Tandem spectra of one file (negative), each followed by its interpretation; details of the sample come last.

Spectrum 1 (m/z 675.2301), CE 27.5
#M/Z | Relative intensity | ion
59.014 | 6.09 | C2H3O2-
71.014 | 6.44 | C3H3O2-
107.014 | 13.82 | 
123.009 | 30.67 | 
125.025 | 63.81 | C6H5O3-
139.004 | 10.18 | 
140.012 | 8.20 | C6H4O4-•
151.004 | 19.20 | 
152.048 | 8.90 | C8H8O3-•
168.006 | 9.72 | C7H4O5-•
169.014 | 65.12 | C7H5O5-
513.342 | 6.44 | 
523.220 | 11.01 | C26H35O11- (C7H4O4 lost)
675.229 | 100.00 | C33H39O15- precursor
Identity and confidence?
C33H39O15-; most likely C33H40O15 as [M-H]-. No structure assigned.

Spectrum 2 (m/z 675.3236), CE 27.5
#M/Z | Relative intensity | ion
59.014 | 15.70 | C2H3O2-
61.988 | 27.29 | 
71.014 | 17.20 | C3H3O2-
109.066 | 20.30 | C7H9O-
151.113 | 22.80 | C10H15O-
169.123 | 100.00 | C10H17O2-
197.118 | 22.20 | C11H17O3-
207.103 | 45.19 | C12H15O3-
209.119 | 37.01 | C12H17O3-
211.135 | 12.10 | C12H19O3-
213.113 | 26.10 | C11H17O4-
225.113 | 24.10 | C12H17O4-
449.203 | 18.51 | C20H33O11-
657.312 | 21.59 | C32H49O14- (H2O lost)
What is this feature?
The ion is C32H51O15-.

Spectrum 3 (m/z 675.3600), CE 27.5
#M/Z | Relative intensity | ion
59.014 | 4.10 | C2H3O2-
71.014 | 3.10 | C3H3O2-
96.960 | 11.60 | 
107.014 | 5.00 | 
111.009 | 2.90 | C5H3O3-
123.009 | 17.10 | 
125.025 | 20.90 | C6H5O3-
139.004 | 5.40 | 
140.012 | 3.80 | C6H4O4-•
151.004 | 10.10 | 
168.006 | 3.20 | C7H4O5-•
169.014 | 26.20 | C7H5O5-
209.119 | 4.00 | C12H17O3-
675.359 | 100.00 | C33H55O14- precursor
Identity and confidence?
Precursor ion composition C33H55O14-; no structure assigned.

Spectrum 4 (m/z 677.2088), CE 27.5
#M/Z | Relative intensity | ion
59.014 | 12.50 | C2H3O2-
61.988 | 15.10 | 
71.014 | 15.60 | C3H3O2-
96.960 | 21.40 | 
101.025 | 13.70 | C4H5O3-
107.014 | 10.70 | 
123.009 | 24.00 | 
125.025 | 61.08 | C6H5O3-
151.004 | 14.79 | 
168.007 | 12.90 | C7H4O5-•
169.014 | 62.70 | C7H5O5-
373.188 | 10.50 | C18H29O8-
525.198 | 55.71 | C25H33O12- (C7H4O4 lost)
677.206 | 100.00 | C32H37O16- precursor
What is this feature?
The ion is C32H37O16-.

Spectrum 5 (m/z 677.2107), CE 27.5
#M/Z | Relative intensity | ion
59.014 | 18.60 | C2H3O2-
61.988 | 34.20 | 
71.014 | 17.70 | C3H3O2-
96.960 | 23.40 | 
107.014 | 16.30 | 
123.009 | 30.00 | 
125.025 | 75.98 | C6H5O3-
139.004 | 13.60 | 
151.004 | 17.90 | 
168.006 | 15.30 | C7H4O5-•
169.014 | 83.11 | C7H5O5-
211.025 | 16.20 | C9H7O6-
525.198 | 54.88 | C25H33O12- (C7H4O4 lost)
677.210 | 100.00 | C32H37O16- precursor
What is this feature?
The ion is C32H37O16-.

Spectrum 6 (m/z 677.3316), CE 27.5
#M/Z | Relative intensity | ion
59.014 | 18.30 | C2H3O2-
61.988 | 26.90 | 
78.959 | 100.00 | O3P-
145.030 | 24.60 | 
152.995 | 43.80 | 
171.102 | 16.70 | 
201.113 | 17.20 | 
209.118 | 36.60 | 
211.134 | 93.70 | 
248.277 | 10.80 | 
295.228 | 24.19 | 
447.224 | 13.40 | 
545.312 | 11.30 | C22H47FN4O8P- (CH9O5P lost)
659.359 | 21.59 | 
Annotation?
Precursor ion composition C23H56FN4O13P2-; no structure assigned.

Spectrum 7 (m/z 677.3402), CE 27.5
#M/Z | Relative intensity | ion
59.014 | 11.50 | C2H3O2-
61.988 | 27.49 | 
71.014 | 11.30 | C3H3O2-
101.025 | 9.70 | C4H5O3-
151.113 | 21.20 | C10H15O-
169.124 | 100.00 | C10H17O2-
201.113 | 36.30 | C10H17O4-
209.119 | 49.39 | C12H17O3-
213.113 | 14.40 | C11H17O4-
253.092 | 7.40 | 
633.311 | 41.60 | 
659.329 | 84.42 | C32H51O14- (H2O lost)
660.333 | 15.20 | 
677.338 | 36.89 | C32H53O15- precursor
Identity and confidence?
The ion is C32H53O15-.

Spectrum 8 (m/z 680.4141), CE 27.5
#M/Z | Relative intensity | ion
61.988 | 100.00 | 
78.959 | 28.91 | O3P-
83.050 | 5.70 | C5H7O-
127.113 | 6.10 | C8H15O-
140.012 | 11.30 | C2H7NO4P-
196.038 | 8.70 | C5H11NO5P-
201.113 | 70.31 | C10H17O4-
209.118 | 77.98 | C12H17O3-
227.129 | 17.20 | C12H19O4-
245.140 | 6.80 | C12H21O5-
255.233 | 84.18 | C16H31O2-
256.236 | 6.90 | 
662.404 | 29.10 | C33H61NO10P- (H2O lost)
680.415 | 99.61 | C33H63NO11P- precursor
What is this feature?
The ion is C33H63NO11P-. Likely class: Glycerophospholipids.

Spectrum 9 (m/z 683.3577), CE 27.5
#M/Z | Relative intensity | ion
59.014 | 3.70 | 
61.988 | 28.00 | 
71.014 | 2.90 | 
117.056 | 4.30 | C5H9O3-
123.009 | 3.40 | 
125.025 | 8.00 | C6H5O3-
145.030 | 2.70 | 
169.014 | 9.70 | C7H5O5-
197.022 | 4.70 | C6H10ClO5-
299.990 | 3.10 | 
485.327 | 100.00 | C30H45O5- (C6H11ClO5 lost)
486.330 | 14.29 | 
625.286 | 2.60 | 
683.352 | 21.59 | C36H56ClO10- precursor
Best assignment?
The ion is C36H56ClO10-.

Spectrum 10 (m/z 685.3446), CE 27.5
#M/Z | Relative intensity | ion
59.014 | 13.50 | C2H3O2-
61.988 | 21.50 | 
71.014 | 14.79 | C3H3O2-
83.050 | 11.90 | C5H7O-
85.030 | 11.50 | C4H5O2-
87.009 | 16.70 | C3H3O3-
101.025 | 10.60 | C4H5O3-
171.103 | 14.29 | C9H15O3-
209.118 | 100.00 | C12H17O3-
221.118 | 51.90 | C13H17O3-
227.129 | 12.70 | C12H19O4-
239.129 | 35.40 | C13H19O4-
597.365 | 12.70 | C32H53O10- (C2O4 lost)
685.344 | 21.30 | C34H53O14- precursor
Which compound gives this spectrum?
Ion formula probably C34H53O14-.

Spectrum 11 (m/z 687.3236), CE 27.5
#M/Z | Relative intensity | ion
59.014 | 5.30 | C2H3O2-
69.035 | 4.60 | C4H5O-
71.014 | 4.90 | C3H3O2-
83.050 | 5.20 | C5H7O-
101.024 | 3.90 | C4H5O3-
161.097 | 3.60 | C11H13O-
179.108 | 8.90 | C11H15O2-
197.118 | 67.68 | C11H17O3-
198.122 | 3.60 | 
209.118 | 44.51 | C12H17O3-
210.122 | 3.50 | 
241.109 | 4.10 | C12H17O5-
477.200 | 3.90 | C21H33O12-
687.324 | 100.00 | C33H51O15- precursor
Identity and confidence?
Ion formula probably C33H51O15-.

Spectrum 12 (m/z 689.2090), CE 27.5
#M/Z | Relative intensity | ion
71.014 | 4.00 | C3H3O2-
107.014 | 9.20 | 
123.009 | 15.80 | 
125.025 | 47.19 | C6H5O3-
139.004 | 6.50 | 
140.012 | 6.30 | C6H4O4-•
151.004 | 8.20 | 
168.006 | 9.50 | C7H4O5-•
169.014 | 53.22 | C7H5O5-
211.025 | 8.50 | C9H7O6-
271.046 | 4.80 | C11H11O8-
313.057 | 4.60 | C13H13O9-
537.198 | 6.80 | C26H33O12- (C7H4O4 lost)
689.211 | 100.00 | C33H37O16- precursor
Annotation?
C33H37O16-; most likely C33H38O16 as [M-H]-. No structure assigned.

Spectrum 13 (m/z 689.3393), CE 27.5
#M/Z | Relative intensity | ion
59.014 | 7.90 | C2H3O2-
71.014 | 55.71 | C3H3O2-
101.024 | 5.80 | C4H5O3-
109.066 | 9.90 | C7H9O-
163.113 | 11.70 | C11H15O-
171.103 | 32.20 | C9H15O3-
201.113 | 18.01 | C10H17O4-
207.103 | 20.90 | C12H15O3-
209.118 | 100.00 | C12H17O3-
225.113 | 33.11 | C12H17O4-
227.129 | 13.60 | C12H19O4-
253.093 | 9.80 | C9H17O8-
461.203 | 6.10 | C21H33O11-
689.339 | 7.90 | C33H53O15- precursor
What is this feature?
Ion formula probably C33H53O15-.

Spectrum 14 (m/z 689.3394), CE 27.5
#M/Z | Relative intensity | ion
59.014 | 6.70 | C2H3O2-
71.014 | 43.80 | C3H3O2-
83.050 | 6.80 | C5H7O-
109.066 | 5.40 | C7H9O-
163.113 | 7.70 | C11H15O-
171.103 | 33.79 | C9H15O3-
201.114 | 18.40 | C10H17O4-
207.103 | 15.80 | C12H15O3-
209.119 | 100.00 | C12H17O3-
210.121 | 4.90 | 
225.113 | 23.60 | C12H17O4-
227.129 | 10.00 | C12H19O4-
253.093 | 8.50 | C9H17O8-
689.336 | 4.20 | C33H53O15- precursor
Best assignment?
Ion formula probably C33H53O15-.

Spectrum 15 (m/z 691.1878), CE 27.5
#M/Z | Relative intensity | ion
59.014 | 52.20 | C2H3O2-
71.014 | 12.30 | C3H3O2-
89.024 | 11.90 | C3H5O3-
96.960 | 7.90 | 
101.024 | 10.50 | C4H5O3-
123.009 | 11.10 | 
125.025 | 26.61 | C6H5O3-
169.014 | 25.20 | C7H5O5-
207.103 | 16.80 | C12H15O3-
211.026 | 8.70 | C9H7O6-
387.166 | 50.39 | C18H27O9-
539.176 | 70.12 | C25H31O13- (C7H4O4 lost)
540.182 | 8.50 | 
691.187 | 100.00 | C32H35O17- precursor
What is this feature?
C32H35O17-; most likely C32H36O17 as [M-H]-. No structure assigned.

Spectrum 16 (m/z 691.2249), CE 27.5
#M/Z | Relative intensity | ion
59.014 | 2.70 | 
107.014 | 2.00 | 
125.025 | 16.89 | C6H5O3-
140.012 | 2.50 | 
168.006 | 10.90 | C7H4O5-•
169.014 | 22.90 | C7H5O5-
211.025 | 50.88 | C9H7O6-
212.029 | 2.10 | 
271.046 | 100.00 | C11H11O8-
272.049 | 6.60 | 
331.067 | 35.79 | C13H15O10-
332.069 | 2.20 | 
Which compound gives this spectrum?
Ion formula probably C33H39O16-.

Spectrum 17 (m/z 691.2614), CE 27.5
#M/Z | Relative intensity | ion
97.030 | 5.40 | C5H5O2-
109.030 | 21.20 | C6H5O2-
123.045 | 15.70 | C7H7O2-
125.024 | 17.10 | C6H5O3-
137.025 | 10.30 | C7H5O3-
151.040 | 8.00 | C8H7O3-
161.061 | 5.00 | C10H9O2-
179.035 | 7.60 | C9H7O4-
203.071 | 12.70 | C12H11O3-
205.050 | 8.20 | C11H9O4-
245.082 | 17.50 | C14H13O4-
289.072 | 100.00 | C15H13O6-
290.075 | 8.10 | 
300.999 | 10.60 | 
Which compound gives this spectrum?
Level 4: C34H44O15 | [M-H]-.

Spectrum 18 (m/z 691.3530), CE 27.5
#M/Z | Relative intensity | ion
59.014 | 12.20 | C2H3O2-
61.988 | 49.19 | 
71.014 | 28.30 | C3H3O2-
101.025 | 11.20 | C4H5O3-
151.113 | 14.60 | C10H15O-
169.124 | 64.40 | C10H17O2-
171.103 | 9.80 | C9H15O3-
209.118 | 72.22 | C12H17O3-
211.135 | 11.30 | C12H19O3-
213.113 | 8.20 | C11H17O4-
631.351 | 14.60 | 
659.329 | 100.00 | C32H51O14- (CH4O lost)
660.331 | 18.80 | 
691.352 | 10.30 | C33H55O15- precursor
Annotation?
The ion is C33H55O15-.

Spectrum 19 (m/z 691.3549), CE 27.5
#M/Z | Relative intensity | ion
59.014 | 7.30 | C2H3O2-
61.988 | 31.69 | 
71.014 | 12.30 | C3H3O2-
97.066 | 4.90 | C6H9O-
101.024 | 6.20 | C4H5O3-
151.113 | 15.50 | C10H15O-
169.123 | 86.82 | C10H17O2-
209.118 | 54.39 | C12H17O3-
211.134 | 8.00 | C12H19O3-
213.113 | 11.30 | C11H17O4-
449.203 | 7.40 | C20H33O11-
659.329 | 100.00 | C32H51O14- (CH4O lost)
660.333 | 19.70 | 
691.353 | 8.10 | C33H55O15- precursor
What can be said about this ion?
The ion is C33H55O15-.

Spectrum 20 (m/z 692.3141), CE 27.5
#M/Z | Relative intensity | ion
59.014 | 5.40 | C2H3O2-
61.988 | 55.62 | 
71.014 | 4.40 | C3H3O2-
107.014 | 4.20 | 
123.009 | 12.20 | 
125.025 | 15.91 | C6H5O3-
139.004 | 4.00 | 
140.012 | 3.80 | 
151.004 | 8.50 | 
169.014 | 19.70 | C7H5O5-
209.118 | 6.30 | C12H17O3-
210.122 | 3.50 | 
629.318 | 100.00 | 
630.321 | 18.10 | 
Identity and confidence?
The ion is best explained as C31H50NO16-.

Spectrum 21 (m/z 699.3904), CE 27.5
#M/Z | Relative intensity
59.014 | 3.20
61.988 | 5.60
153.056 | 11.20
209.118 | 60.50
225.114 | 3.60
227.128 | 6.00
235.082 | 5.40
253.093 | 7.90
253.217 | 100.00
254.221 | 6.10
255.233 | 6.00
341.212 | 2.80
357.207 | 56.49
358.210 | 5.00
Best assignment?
No confident match or formula.

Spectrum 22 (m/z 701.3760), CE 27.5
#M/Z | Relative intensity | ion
59.014 | 6.70 | C2H3O2-
183.139 | 6.20 | C11H19O2-
211.134 | 100.00 | C12H19O3-
212.138 | 6.70 | 
253.093 | 3.40 | 
447.224 | 8.00 | C21H35O10-
Annotation?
The ion is best explained as C35H57O14-.

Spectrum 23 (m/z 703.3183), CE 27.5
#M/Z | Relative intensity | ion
59.014 | 18.99 | C2H3O2-
61.988 | 68.70 | 
71.014 | 14.60 | C3H3O2-
101.024 | 10.00 | C4H5O3-
109.066 | 23.71 | C7H9O-
163.113 | 13.10 | C11H15O-
179.108 | 17.30 | C11H15O2-
197.118 | 100.00 | C11H17O3-
207.103 | 51.71 | C12H15O3-
209.118 | 25.39 | C12H17O3-
225.113 | 28.59 | C12H17O4-
253.093 | 10.30 | C9H17O8-
477.199 | 11.70 | C21H33O12-
685.307 | 42.31 | C33H49O15- (H2O lost)
What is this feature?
The ion is C33H51O16-.

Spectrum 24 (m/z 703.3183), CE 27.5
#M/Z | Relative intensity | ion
59.014 | 18.99 | C2H3O2-
61.988 | 68.70 | 
71.014 | 14.60 | C3H3O2-
101.024 | 10.00 | C4H5O3-
109.066 | 23.71 | C7H9O-
163.113 | 13.10 | C11H15O-
179.108 | 17.30 | C11H15O2-
197.118 | 100.00 | C11H17O3-
207.103 | 51.71 | C12H15O3-
209.118 | 25.39 | C12H17O3-
225.113 | 28.59 | C12H17O4-
253.093 | 10.30 | C9H17O8-
477.199 | 11.70 | C21H33O12-
685.307 | 42.31 | C33H49O15- (H2O lost)
What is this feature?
The ion is C33H51O16-.

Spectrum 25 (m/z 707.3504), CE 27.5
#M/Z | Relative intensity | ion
59.014 | 58.30 | C2H3O2-
61.988 | 89.21 | 
71.014 | 69.58 | C3H3O2-
83.050 | 7.60 | C5H7O-
171.103 | 60.79 | C9H15O3-
201.113 | 34.79 | C10H17O4-
207.103 | 14.20 | C12H15O3-
209.118 | 100.00 | C12H17O3-
225.113 | 19.60 | C12H17O4-
227.129 | 12.00 | C12H19O4-
253.093 | 13.70 | C9H17O8-
485.327 | 93.51 | C30H45O5-
486.331 | 15.80 | 
707.350 | 11.20 | C33H55O16- precursor
What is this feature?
The ion is C33H55O16-.

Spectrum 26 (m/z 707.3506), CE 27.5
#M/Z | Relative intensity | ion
59.014 | 51.51 | C2H3O2-
61.988 | 50.68 | 
71.014 | 35.01 | C3H3O2-
171.103 | 35.40 | C9H15O3-
201.113 | 18.10 | C10H17O4-
209.118 | 68.70 | C12H17O3-
225.113 | 12.30 | C12H17O4-
253.092 | 12.00 | C9H17O8-
409.310 | 11.90 | 
439.321 | 21.00 | 
473.327 | 100.00 | C29H45O5-
474.330 | 15.80 | 
485.328 | 52.59 | C30H45O5-
517.318 | 9.50 | C30H45O7- (C3H10O9 lost)
Which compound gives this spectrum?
The ion is C33H55O16-.

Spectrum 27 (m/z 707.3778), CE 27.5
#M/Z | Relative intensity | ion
59.014 | 9.70 | C2H3O2-
78.959 | 85.79 | O3P-
109.066 | 33.40 | C7H9O-
152.996 | 100.00 | C3H6O5P-
163.113 | 15.00 | C11H15O-
171.007 | 14.90 | C3H8O6P-
207.103 | 56.49 | C12H15O3-
211.134 | 12.60 | C12H19O3-
225.113 | 52.00 | C12H17O4-
253.217 | 22.80 | C16H29O2-
361.104 | 11.60 | 
453.153 | 98.68 | C18H30O11P-
689.367 | 11.00 | C34H58O12P- (H2O lost)
707.368 | 13.70 | 
Annotation?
The ion is C34H60O13P-. Likely class: Glycerophospholipids.

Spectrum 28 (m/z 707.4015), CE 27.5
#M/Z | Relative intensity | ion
59.014 | 10.80 | C2H3O2-
61.988 | 15.41 | 
78.959 | 2.60 | 
209.119 | 2.00 | 
485.327 | 100.00 | C30H45O5-
486.331 | 16.30 | 
Best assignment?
The ion is C38H59O12-. Likely class: Prenol lipids.

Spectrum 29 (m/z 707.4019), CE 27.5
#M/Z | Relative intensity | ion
59.014 | 26.29 | C2H3O2-
61.988 | 12.90 | 
71.014 | 5.10 | C3H3O2-
171.103 | 3.00 | 
201.114 | 2.10 | 
209.118 | 4.80 | C12H17O3-
485.328 | 100.00 | C30H45O5-
486.330 | 16.39 | 
Annotation?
The ion is C38H59O12-. Likely class: Prenol lipids.

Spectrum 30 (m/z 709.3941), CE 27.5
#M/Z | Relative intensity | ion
78.959 | 46.51 | O3P-
125.025 | 22.80 | C6H5O3-
127.112 | 5.10 | C8H15O-
152.996 | 57.71 | C3H6O5P-
153.056 | 7.00 | C8H9O3-
171.006 | 8.40 | C3H8O6P-
201.114 | 67.09 | C10H17O4-
209.119 | 67.58 | C12H17O3-
227.130 | 7.40 | C12H19O4-
253.218 | 14.79 | C16H29O2-
455.169 | 14.00 | C18H32O11P-
473.180 | 63.72 | C18H34O12P-
691.384 | 11.40 | C34H60O12P- (H2O lost)
709.394 | 100.00 | C34H62O13P- precursor
Best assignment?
The ion is C34H62O13P-. Likely class: Glycerophospholipids.

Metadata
Study organism: Syzygium hancei
Mass spectrometer: Q Exactive
Project: Reference metabolome of Syzygium hancei, several tissues, redundant spectra removed
